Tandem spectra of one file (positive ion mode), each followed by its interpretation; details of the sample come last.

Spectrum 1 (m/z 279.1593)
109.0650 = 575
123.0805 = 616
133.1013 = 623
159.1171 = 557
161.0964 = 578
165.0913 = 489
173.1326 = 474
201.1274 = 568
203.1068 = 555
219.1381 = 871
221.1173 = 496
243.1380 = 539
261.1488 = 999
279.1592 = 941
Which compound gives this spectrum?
Composition C16H23O4+; not identified further. (p = 0.99). Observed at 388 s.
Annotated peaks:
- m/z 109.0650 C7H9O+
- m/z 123.0805 C8H11O+
- m/z 133.1013 C10H13+
- m/z 159.1171 C12H15+
- m/z 161.0964 C11H13O+
- m/z 165.0913 C10H13O2+
- m/z 173.1326 C13H17+
- m/z 201.1274 C14H17O+ (C2H6O3 lost)
- m/z 203.1068 C13H15O2+ (C3H8O2 lost)
- m/z 219.1381 C14H19O2+ (C2H4O2 lost)
- m/z 221.1173 C13H17O3+ (C3H6O lost)
- m/z 243.1380 C16H19O2+ (2 H2O lost)
- m/z 261.1488 C16H21O3+ (H2O lost)
- m/z 279.1592 C16H23O4+ (precursor)

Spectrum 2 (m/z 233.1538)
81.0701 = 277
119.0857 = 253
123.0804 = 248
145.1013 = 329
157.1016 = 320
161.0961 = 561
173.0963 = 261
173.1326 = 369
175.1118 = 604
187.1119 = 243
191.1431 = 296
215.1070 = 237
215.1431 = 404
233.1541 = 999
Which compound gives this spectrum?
Composition C15H21O2+; not identified further. (p = 1.00). Observed at 388 s.
Annotated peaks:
- m/z 81.0701 C6H9+
- m/z 119.0857 C9H11+
- m/z 123.0804 C8H11O+
- m/z 145.1013 C11H13+ (C4H8O2 lost)
- m/z 157.1016 C12H13+ (C3H8O2 lost)
- m/z 161.0961 C11H13O+ (C4H8O lost)
- m/z 173.0963 C12H13O+ (C3H8O lost)
- m/z 173.1326 C13H17+ (C2H4O2 lost)
- m/z 175.1118 C12H15O+ (C3H6O lost)
- m/z 187.1119 C13H15O+ (C2H6O lost)
- m/z 191.1431 C13H19O+ (C2H2O lost)
- m/z 215.1431 C15H19O+ (H2O lost)
- m/z 233.1541 C15H21O2+ (precursor)

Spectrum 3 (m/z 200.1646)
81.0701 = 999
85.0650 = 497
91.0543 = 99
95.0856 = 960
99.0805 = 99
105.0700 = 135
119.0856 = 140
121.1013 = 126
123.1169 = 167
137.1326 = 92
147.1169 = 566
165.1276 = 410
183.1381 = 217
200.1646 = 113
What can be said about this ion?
Composition C11H22NO2+; not identified further. (p = 0.96). Observed at 388 s.
Annotated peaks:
- m/z 81.0701 C6H9+
- m/z 85.0650 C5H9O+
- m/z 91.0543 C7H7+
- m/z 95.0856 C7H11+
- m/z 99.0805 C6H11O+
- m/z 105.0700 C8H9+ (C3H13NO2 lost)
- m/z 119.0856 C9H11+ (C2H11NO2 lost)
- m/z 121.1013 C9H13+ (C2H9NO2 lost)
- m/z 123.1169 C9H15+ (C2H7NO2 lost)
- m/z 137.1326 C10H17+ (CH5NO2 lost)
- m/z 147.1169 C11H15+ (2 H2O + NH3 lost)
- m/z 165.1276 C11H17O+ (H2O + NH3 lost)
- m/z 183.1381 C11H19O2+ (NH3 lost)
- m/z 200.1646 C11H22NO2+ (precursor)

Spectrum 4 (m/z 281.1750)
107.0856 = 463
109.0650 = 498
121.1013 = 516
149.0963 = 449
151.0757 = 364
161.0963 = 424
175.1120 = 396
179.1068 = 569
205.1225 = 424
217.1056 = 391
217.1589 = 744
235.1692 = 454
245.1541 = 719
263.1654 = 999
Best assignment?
Composition C16H25O4+; not identified further. (p = 1.00). Observed at 390 s.
Annotated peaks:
- m/z 107.0856 C8H11+
- m/z 109.0650 C7H9O+
- m/z 121.1013 C9H13+
- m/z 149.0963 C10H13O+
- m/z 151.0757 C9H11O2+
- m/z 161.0963 C11H13O+
- m/z 175.1120 C12H15O+
- m/z 179.1068 C11H15O2+
- m/z 205.1225 C13H17O2+ (C3H8O2 lost)
- m/z 217.1589 C15H21O+ (CH2O2 + H2O lost)
- m/z 235.1692 C15H23O2+ (CH2O2 lost)
- m/z 245.1541 C16H21O2+ (2 H2O lost)
- m/z 263.1654 C16H23O3+ (H2O lost)

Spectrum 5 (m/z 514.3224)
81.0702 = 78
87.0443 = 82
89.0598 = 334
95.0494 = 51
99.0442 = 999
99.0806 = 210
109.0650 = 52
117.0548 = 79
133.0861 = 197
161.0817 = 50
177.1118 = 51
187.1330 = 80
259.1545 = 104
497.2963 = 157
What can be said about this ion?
Ion C23H48NO11+, likely [M+NH4]+ of C23H44O11; structure open. (p = 0.93). Observed at 390 s.
Annotated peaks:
- m/z 81.0702 C6H9+
- m/z 87.0443 C4H7O2+
- m/z 89.0598 C4H9O2+
- m/z 95.0494 C6H7O+
- m/z 99.0442 C5H7O2+
- m/z 99.0806 C6H11O+
- m/z 109.0650 C7H9O+
- m/z 117.0548 C5H9O3+
- m/z 133.0861 C6H13O3+
- m/z 161.0817 C7H13O4+
- m/z 177.1118 C8H17O4+
- m/z 187.1330 C10H19O3+
- m/z 259.1545 C13H23O5+
- m/z 497.2963 C23H45O11+ (NH3 lost)

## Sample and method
Source given for the study: environmental samples
Instrument: Q Exactive
Study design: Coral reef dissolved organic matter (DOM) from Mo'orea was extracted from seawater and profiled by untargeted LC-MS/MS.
Material: seawater DOM (PPL extract)
Setting: coral reef, Mo'orea
Method: Q Exactive LC-MS/MS, PPL extract
Study: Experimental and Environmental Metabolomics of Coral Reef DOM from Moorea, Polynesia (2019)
